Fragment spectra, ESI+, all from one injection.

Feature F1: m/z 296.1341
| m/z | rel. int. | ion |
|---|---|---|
| 80.9482 | 56 |  |
| 81.0338 | 39 |  |
| 87.0440 | 68 | C4H7O2+ |
| 88.0756 | 136 | C4H10NO+ |
| 95.0494 | 58 | C6H7O+ |
| 96.0443 | 48 | C5H6NO+ |
| 97.0286 | 70 | C5H5O2+ |
| 98.0600 | 110 | C5H8NO+ |
| 102.0552 | 236 | C4H8NO2+ |
| 104.0709 | 40 |  |
| 110.0599 | 49 | C6H8NO+ |
| 112.0753 | 53 | C6H10NO+ |
| 116.0706 | 468 | C5H10NO2+ |
| 126.0550 | 39 |  |
| 127.0395 | 62 | C6H7O3+ |
| 129.0549 | 42 | C6H9O3+ |
| 130.0865 | 69 | C6H12NO2+ |
| 137.0598 | 43 | C8H9O2+ |
| 144.0654 | 44 | C6H10NO3+ |
| 165.0546 | 53 | C9H9O3+ |
| 210.0767 | 50 | C10H12NO4+ |
| 228.0864 | 57 | C10H14NO5+ |
| 242.1018 | 62 | C11H16NO5+ |
| 246.0974 | 140 | C10H16NO6+ |
| 260.1132 | 317 | C11H18NO6+ |
| 264.1069 | 139 | C10H18NO7+ |
| 278.1234 | 999 | C11H20NO7+ |
| 296.1340 | 729 | C11H22NO8+ (precursor) |
Interpretation: C11H22NO8+; most likely C11H21NO8 as [M+H]+. No structure assigned. Confidence 0.95. It comes off at 43 s.

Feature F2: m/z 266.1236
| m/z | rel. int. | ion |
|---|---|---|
| 82.0653 | 39 |  |
| 83.0493 | 38 |  |
| 104.0706 | 58 | C4H10NO2+ |
| 110.0601 | 47 | C6H8NO+ |
| 111.0440 | 102 | C6H7O2+ |
| 126.0551 | 46 | C6H8NO2+ |
| 127.0390 | 39 |  |
| 128.0702 | 62 | C6H10NO2+ |
| 128.9503 | 45 |  |
| 135.0441 | 53 | C8H7O2+ |
| 139.0394 | 58 | C7H7O3+ |
| 146.0809 | 117 | C6H12NO3+ |
| 152.0705 | 135 | C8H10NO2+ |
| 155.0335 | 52 | C7H7O4+ |
| 170.0812 | 110 | C8H12NO3+ |
| 186.0756 | 38 |  |
| 194.0811 | 42 | C10H12NO3+ |
| 195.0638 | 52 |  |
| 198.0768 | 41 | C9H12NO4+ |
| 212.0917 | 139 | C10H14NO4+ |
| 216.0872 | 104 | C9H14NO5+ |
| 224.9296 | 39 |  |
| 230.0809 | 43 |  |
| 230.1020 | 389 | C10H16NO5+ |
| 234.0961 | 193 | C9H16NO6+ |
| 248.0917 | 91 |  |
| 248.1127 | 999 | C10H18NO6+ |
| 266.1240 | 706 | C10H20NO7+ (precursor) |
Interpretation: C10H20NO7+; most likely C10H19NO7 as [M+H]+. No structure assigned. Confidence 0.96. It comes off at 47 s.

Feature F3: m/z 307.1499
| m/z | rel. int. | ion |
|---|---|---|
| 82.0656 | 58 | C5H8N+ |
| 83.0495 | 54 | C5H7O+ |
| 85.0288 | 66 | C4H5O2+ |
| 88.0760 | 69 | C4H10NO+ |
| 95.0494 | 64 | C6H7O+ |
| 98.0604 | 62 | C5H8NO+ |
| 110.0602 | 83 | C6H8NO+ |
| 126.0555 | 59 | C6H8NO2+ |
| 128.0709 | 52 | C6H10NO2+ |
| 134.0604 | 62 | C8H8NO+ |
| 135.0440 | 79 | C8H7O2+ |
| 139.0395 | 50 | C7H7O3+ |
| 152.0709 | 88 | C8H10NO2+ |
| 162.0559 | 54 | C9H8NO2+ |
| 167.0829 | 48 |  |
| 168.0664 | 51 | C8H10NO3+ |
| 180.0663 | 62 | C9H10NO3+ |
| 187.1087 | 51 | C8H15N2O3+ |
| 193.0985 | 47 |  |
| 194.0811 | 87 | C10H12NO3+ |
| 230.1033 | 60 | C10H16NO5+ |
| 253.1184 | 102 | C12H17N2O4+ |
| 258.0928 | 48 |  |
| 271.1286 | 316 | C12H19N2O5+ |
| 275.1237 | 72 | C11H19N2O6+ |
| 284.0712 | 83 |  |
| 289.1392 | 406 | C12H21N2O6+ |
| 307.1518 | 999 | C12H23N2O7+ (precursor) |
Interpretation: C12H23N2O7+; most likely C12H22N2O7 as [M+H]+. No structure assigned. Confidence 0.89. It comes off at 50 s.

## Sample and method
Source given for the study: environmental samples
Acquired on: Q Exactive
Preparation in this study: Seawater acidified, solid phase extraction on PPL cartridges, eluted with 100% methanol; reverse phase C18 LC-MS on Q Exactive, positive electrospray.
This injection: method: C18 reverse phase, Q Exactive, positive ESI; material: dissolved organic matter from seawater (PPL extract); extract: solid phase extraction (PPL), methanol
Project: Lab ETNP 2017 and 2018
Accession: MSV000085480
